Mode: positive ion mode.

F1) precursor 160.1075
59.0488:63[C3H7O+] 86.0596:17[C4H8NO+ loss of C2H6N2O] 101.0592:100[C5H9O2+ loss of CH5N3] 132.0860:16 160.1073:26[precursor]
Which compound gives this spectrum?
Ion C6H14N3O2+, likely [M+H]+ of C6H13N3O2; structure open. RT 7.0 min. Energy setting: 35.
Ranked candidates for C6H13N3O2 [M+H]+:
Guanidinobutyric acid methyl ester, COC(=O)CCCNC(=N)N (49%)
not listed (51%)

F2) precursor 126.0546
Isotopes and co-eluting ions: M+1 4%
53.0383:10[C4H5+ loss of C2H3NO2] 54.0336:4[C3H4N+ loss of C3H4O2] 56.0492:7[C3H6N+ loss of C3H2O2] 68.9968:4[C3HO2+ loss of C3H7N] 70.0647:3[C4H8N+ loss of C2O2] 71.0124:7[C3H3O2+ loss of C3H5N] 80.0491:6[C5H6N+ loss of CH2O2] 81.0331:6[C5H5O+ loss of CH3NO] 84.9593:7 126.0544:100[precursor]
Which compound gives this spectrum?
Ion C6H8NO2+, likely [M+H]+ of C6H7NO2; structure open. RT 6.9 min. Energy setting: 35.
Ranked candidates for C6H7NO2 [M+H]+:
7-methyl-4H-1,4-oxazepin-5-one, CC1=CC(=O)NC=CO1 (9%)
2-methyl-4H-1,4-oxazepin-5-one, CC1=CNC(=O)C=CO1 (6%)
Cc1occc(=O)c1N (in silico) (4%)
2-methyl-1,4-oxazepin-6-ol, CC1=CN=CC(O)=CO1 (3%)
Cc1c(N)occc1=O (in silico) (3%)
not listed (75%)

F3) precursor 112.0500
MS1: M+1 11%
52.0179:4[C3H2N+ loss of CH4N2O] 57.0276:1 67.0287:7[C3H3N2+ loss of CH3NO] 68.0128:5[C3H2NO+ loss of CH4N2] 69.0443:11[C3H5N2+ loss of HNCO] 70.0648:10 94.0395:6[C4H4N3+ loss of H2O] 95.0235:52[C4H3N2O+ loss of NH3] 112.0500:100[precursor]
Best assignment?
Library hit: Cytosine; C4H5N3O; [M+H]+; Nc1ccnc(=O)[nH]1. RT 7.0 min. Energy setting: 35.

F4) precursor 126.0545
53.0383:7[C4H5+ loss of C2H3NO2] 56.0492:6[C3H6N+ loss of C3H2O2] 56.9645:4 70.0647:4[C4H8N+ loss of C2O2] 71.0124:8[C3H3O2+ loss of C3H5N] 80.0491:5[C5H6N+ loss of CH2O2] 81.0330:8[C5H5O+ loss of CH3NO] 84.9593:6 108.0438:4[C6H6NO+ loss of H2O] 126.0544:100[precursor]
Annotation?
Ion C6H8NO2+, likely [M+H]+ of C6H7NO2; structure open. RT 7.0 min. Energy setting: 35.
Ranked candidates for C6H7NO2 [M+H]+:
2-methyl-4H-1,4-oxazepin-5-one, CC1=CNC(=O)C=CO1 (6%)
Cc1occc(=O)c1N (in silico) (4%)
Cc1c(N)occc1=O (in silico) (3%)
not listed (87%)

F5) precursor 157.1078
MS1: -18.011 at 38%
60.0554:17 70.0647:100[C4H8N+ loss of C2H5N3O] 81.0331:11 98.0596:50[C5H8NO+ loss of CH5N3] 112.0862:15[C5H10N3+ loss of CH3NO] 116.0892:7
Best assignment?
The ion is C6H13N4O+. Likely class: Carboxylic acids and derivatives. RT 7.0 min. Energy setting: 35.
Ranked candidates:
Arginine, NC(N)=NCCCC(N)C(=O)O as [M+H-H2O]+ (30%)
1-carbamimidoylpyrrolidine-2-carboxamide, N=C(N)N1CCCC1C(N)=O as [M+H]+ (8%)
2-(2-oxopiperidin-3-yl)guanidine, NC(N)=NC1CCCNC1=O as [M+H]+ (6%)
3-amino-2-oxopiperidine-1-carboximidamide, N=C(N)N1CCCC(N)C1=O as [M+H]+ (5%)
not listed (51%)

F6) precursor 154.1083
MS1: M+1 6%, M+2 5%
68.0239:6 70.0647:69[C4H8N+ loss of C2H4N4] 81.9989:2 85.0504:53 95.0599:6[C5H7N2+ loss of CH5N3] 108.0437:2 112.0864:3[C5H10N3+ loss of CH2N2] 137.0703:2 137.0815:3[C6H9N4+ loss of NH3] 154.1081:100[precursor]
Which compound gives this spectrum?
Ion C6H12N5+, likely [M+H]+ of C6H11N5; structure open. RT 6.9 min. Energy setting: 35.
Ranked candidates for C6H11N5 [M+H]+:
6-propyl-1,3,5-triazine-2,4-diamine, CCCc1nc(N)nc(N)n1 (6%)
6-propan-2-yl-1,3,5-triazine-2,4-diamine, CC(C)c1nc(N)nc(N)n1 (5%)
not listed (89%)

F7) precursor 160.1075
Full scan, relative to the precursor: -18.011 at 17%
55.0540:33[C4H7+] 59.0488:76[C3H7O+] 86.0598:20[C4H8NO+ loss of C2H6N2O] 87.9604:18 92.0522:16 93.0362:21 100.0752:29[C5H10NO+ loss of CH4N2O] 101.0592:100[C5H9O2+ loss of CH5N3] 137.0631:17 160.1074:66[precursor]
What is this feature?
Ion C6H14N3O2+, likely [M+H]+ of C6H13N3O2; structure open. RT 6.9 min. Energy setting: 35.
Ranked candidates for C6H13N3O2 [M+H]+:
delta-guanidinovaleric acid, N=C(N)NCCCCC(=O)O (20%)
not listed (80%)

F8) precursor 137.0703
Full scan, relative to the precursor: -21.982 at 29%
50.9349:6 52.0335:6 81.0443:16[C4H5N2+ loss of C3H4O] 85.9007:8 95.0597:10[C5H7N2+ loss of C2H2O] 109.0396:7[C5H5N2O+ loss of C2H4] 109.0756:9[C6H9N2+ loss of CO] 119.0597:10[C7H7N2+ loss of H2O] 137.0703:100[precursor]
Best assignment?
The ion is C7H9N2O+. RT 7.0 min. Energy setting: 35.

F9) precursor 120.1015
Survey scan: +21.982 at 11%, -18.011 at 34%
58.0648:30[C3H8N+ loss of C2H6O2] 59.0726:22 60.0805:7[C3H10N+ loss of C2H4O2] 97.9250:5 102.0908:100[C5H12NO+ loss of H2O] 111.0879:5 114.9487:5 120.1012:74[precursor]
What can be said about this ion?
The ion is C5H14NO2+. Likely class: Organonitrogen compounds. RT 6.9 min. Energy setting: 35.
Ranked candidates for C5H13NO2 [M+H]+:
1-hydroxy-2-(trimethylazaniumyl)ethanolate, C[N+](C)(C)CC([O-])O (47%)
not listed (53%)

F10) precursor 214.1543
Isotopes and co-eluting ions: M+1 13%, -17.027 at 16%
70.0647:100[C4H8N+] 72.0804:5[C4H10N+] 101.0342:3 155.0809:3 169.1328:29[C9H17N2O+ loss of CH3NO] 197.1278:5[C10H17N2O2+ loss of NH3] 214.1539:4[precursor]
Which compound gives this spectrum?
Ion C10H20N3O2+, likely [M+H]+ of C10H19N3O2; structure open. RT 6.8 min. Energy setting: 35.

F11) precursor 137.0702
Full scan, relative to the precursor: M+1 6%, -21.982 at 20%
52.0190:4 69.0444:6[C3H5N2+ loss of C4H4O] 81.0443:16[C4H5N2+ loss of C3H4O] 109.0391:10[C5H5N2O+ loss of C2H4] 109.0756:8[C6H9N2+ loss of CO] 119.0597:5[C7H7N2+ loss of H2O] 131.1379:4 137.0703:100[precursor]
Which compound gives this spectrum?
The ion is C7H9N2O+. RT 7.0 min. Energy setting: 35.

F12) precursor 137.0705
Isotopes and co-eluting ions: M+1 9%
54.0335:3[C3H4N+ loss of C4H5NO] 69.0443:4[C3H5N2+ loss of C4H4O] 81.0443:11[C4H5N2+ loss of C3H4O] 92.0489:3[C6H6N+ loss of CH3NO] 96.0439:2[C5H6NO+ loss of C2H3N] 109.0391:9[C5H5N2O+ loss of C2H4] 109.0755:5[C6H9N2+ loss of CO] 110.0594:2[C6H8NO+ loss of HCN] 119.0598:5[C7H7N2+ loss of H2O] 137.0703:100[precursor]
What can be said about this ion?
The ion is C7H9N2O+. RT 6.9 min. Energy setting: 35.

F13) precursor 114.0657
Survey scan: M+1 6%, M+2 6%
51.0598:3 55.0175:35[C3H3O+ loss of CH5N3] 60.0553:100 72.0441:7[C3H6NO+ loss of CH2N2] 114.0656:57[precursor]
Which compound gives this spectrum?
Ion C4H8N3O+, likely [M+H]+ of C4H7N3O; structure open. RT 6.9 min. Energy setting: 35.
Ranked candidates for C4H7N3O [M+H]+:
N-(diaminomethylidene)prop-2-enamide, C=CC(=O)N=C(N)N (25%)
not listed (75%)

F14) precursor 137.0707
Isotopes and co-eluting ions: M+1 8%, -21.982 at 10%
68.0491:2[C4H6N+ loss of C3H3NO] 69.0443:4[C3H5N2+ loss of C4H4O] 81.0443:11[C4H5N2+ loss of C3H4O] 92.0490:2[C6H6N+ loss of CH3NO] 95.0600:2[C5H7N2+ loss of C2H2O] 109.0391:7[C5H5N2O+ loss of C2H4] 109.0755:6[C6H9N2+ loss of CO] 110.0597:2[C6H8NO+ loss of HCN] 119.0599:5[C7H7N2+ loss of H2O] 137.0703:100[precursor]
Which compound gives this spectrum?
The ion is C7H9N2O+. RT 6.9 min. Energy setting: 35.

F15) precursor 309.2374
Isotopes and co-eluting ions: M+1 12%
59.0488:9[C3H7O+] 84.0803:10[C5H10N+] 102.0908:7[C5H12NO+] 115.8647:3 142.1221:11[C8H16NO+] 160.1326:100[C8H18NO2+] 257.8755:4
Best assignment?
Ion C14H33N2O5+, likely [M+H]+ of C14H32N2O5; structure open. RT 7.0 min. Energy setting: 35.
Ranked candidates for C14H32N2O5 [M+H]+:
CC(O)CN(CC[N+]([O-])(CC(C)O)CC(C)O)CC(C)O (in silico) (12%)
CC(O)CN(CCN(CC(C)O)CC(O)CO)CC(C)O (in silico) (6%)
not listed (82%)

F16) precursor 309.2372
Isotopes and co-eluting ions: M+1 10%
59.0488:7[C3H7O+] 84.0803:10[C5H10N+] 102.0908:8[C5H12NO+] 142.1219:9[C8H16NO+] 160.1325:100[C8H18NO2+]
Best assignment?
Ion C14H33N2O5+, likely [M+H]+ of C14H32N2O5; structure open. RT 7.0 min. Energy setting: 35.
Ranked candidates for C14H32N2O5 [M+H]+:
CC(O)CN(CC[N+]([O-])(CC(C)O)CC(C)O)CC(C)O (in silico) (12%)
CC(O)CN(CCN(CC(C)O)CC(O)CO)CC(C)O (in silico) (6%)
not listed (82%)

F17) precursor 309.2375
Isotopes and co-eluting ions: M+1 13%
59.0488:6[C3H7O+] 84.0803:14[C5H10N+] 98.0958:2 102.0907:6[C5H12NO+] 142.1220:9[C8H16NO+] 160.1324:100[C8H18NO2+] 257.8752:3
Which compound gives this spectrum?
Ion C14H33N2O5+, likely [M+H]+ of C14H32N2O5; structure open. RT 6.9 min. Energy setting: 35.
Ranked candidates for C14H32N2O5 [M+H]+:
CC(O)CN(CC[N+]([O-])(CC(C)O)CC(C)O)CC(C)O (in silico) (12%)
CC(O)CN(CCN(CC(C)O)CC(O)CO)CC(C)O (in silico) (6%)
not listed (82%)

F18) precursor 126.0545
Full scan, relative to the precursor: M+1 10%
53.0382:9[C4H5+ loss of C2H3NO2] 55.0539:13[C4H7+ loss of C2HNO2] 56.0491:7[C3H6N+ loss of C3H2O2] 71.0123:6[C3H3O2+ loss of C3H5N] 80.0490:5[C5H6N+ loss of CH2O2] 81.0330:7[C5H5O+ loss of CH3NO] 84.0802:5 84.9591:5 108.0438:5[C6H6NO+ loss of H2O] 126.0543:100[precursor]
Identity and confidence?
Ion C6H8NO2+, likely [M+H]+ of C6H7NO2; structure open. RT 6.9 min. Energy setting: 35.
Ranked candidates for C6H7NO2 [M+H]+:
2-methyl-4H-1,4-oxazepin-5-one, CC1=CNC(=O)C=CO1 (6%)
Cc1occc(=O)c1N (in silico) (4%)
Cc1c(N)occc1=O (in silico) (3%)
not listed (87%)

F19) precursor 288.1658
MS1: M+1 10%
70.0647:45[C4H8N+] 72.0439:11[C3H6NO+] 81.8692:7 106.8939:7 112.0865:18[C5H10N3+] 130.0856:32[C6H12NO2+] 152.0697:7[C8H10NO2+] 172.1073:55[C7H14N3O2+] 271.1383:12[C11H19N4O4+ loss of NH3] 288.1656:100[precursor]
What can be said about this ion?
Ion C11H22N5O4+, likely [M+H]+ of C11H21N5O4; structure open. RT 6.9 min. Energy setting: 35.

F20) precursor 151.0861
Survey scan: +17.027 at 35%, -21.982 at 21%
56.0492:5[C3H6N+ loss of C5H5NO] 68.0491:5[C4H6N+ loss of C4H5NO] 89.0591:3 95.0598:15[C5H7N2+ loss of C3H4O] 118.0519:3[C7H6N2+•] 123.0547:8[C6H7N2O+ loss of C2H4] 123.0910:7[C7H11N2+ loss of CO] 133.0755:9[C8H9N2+ loss of H2O] 151.0860:100[precursor]
What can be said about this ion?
Ion C8H11N2O+, likely [M+H]+ of C8H10N2O; structure open. RT 6.9 min. Energy setting: 35.
Ranked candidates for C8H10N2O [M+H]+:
7,8-Dihydro-3-methylpyrrolo[1,2-a]pyrimidin-2(6H)-one, Cc1cn2c(nc1=O)CCC2 (13%)
not listed (87%)

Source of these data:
Organism: Homo sapiens
Instrument: Obitrap ID-X Tribrid
Decomposition stage: Skeletonised
Material: tibial bone
Clinical group: deceased body donor
Time: 834 days post-mortem
Method: HILIC, positive ESI, metabolomics
Project: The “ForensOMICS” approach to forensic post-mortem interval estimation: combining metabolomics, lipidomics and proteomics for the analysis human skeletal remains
